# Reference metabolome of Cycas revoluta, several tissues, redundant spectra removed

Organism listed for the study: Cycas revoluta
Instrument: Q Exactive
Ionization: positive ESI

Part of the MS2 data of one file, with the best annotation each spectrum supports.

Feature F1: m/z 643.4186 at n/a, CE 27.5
80.8853: 2
91.0548: 4 C7H7+
92.0936: 5
107.0858: 2 C8H11+
170.8948: 2
195.0120: 2 C3H8NaO8+
543.3358: 2
575.9913: 2
625.4078: 42 C36H58NaO7+ (loss of H2O)
643.4165: 100 C36H60NaO8+ (precursor)
-> Ion formula C36H60NaO8+; adduct and structure open. Estimated probability 0.92.

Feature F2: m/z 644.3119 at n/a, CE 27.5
61.0292: 14 C2H5O2+
67.0549: 11 C5H7+
79.0547: 11 C6H7+
81.0340: 51 C5H5O+
81.0704: 14 C6H9+
83.0496: 11 C5H7O+
83.0860: 17 C6H11+
85.0289: 30 C4H5O2+
91.0545: 16 C7H7+
95.0495: 18 C6H7O+
105.0701: 13 C8H9+
119.0856: 12 C9H11+
147.1167: 13 C11H15+
175.1115: 14 C12H15O+
193.1221: 50 C12H17O2+
211.1326: 36 C12H19O3+
267.1589: 12 C15H23O4+
285.1690: 100 C15H25O5+
-> Likely formula C27H46O16 ([M+NH4]+, ion C27H50NO16+). Estimated probability 0.99.

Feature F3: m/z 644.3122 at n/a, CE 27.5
61.0291: 9 C2H5O2+
67.0549: 12 C5H7+
69.0705: 10 C5H9+
81.0704: 44 C6H9+
85.0289: 9 C4H5O2+
91.0393: 7 C3H7O3+
91.0546: 14 C7H7+
95.0858: 10 C7H11+
105.0701: 21 C8H9+
107.0857: 7 C8H11+
119.0855: 17 C9H11+
121.1012: 15 C9H13+
123.1168: 20 C9H15+
147.1166: 54 C11H15+
165.1272: 23 C11H17O+
267.1585: 30 C15H23O4+
285.1689: 100 C15H25O5+
447.2210: 8 C21H35O10+ (loss of C6H15NO6)
-> Likely formula C27H46O16 ([M+NH4]+, ion C27H50NO16+). Estimated probability 0.98.
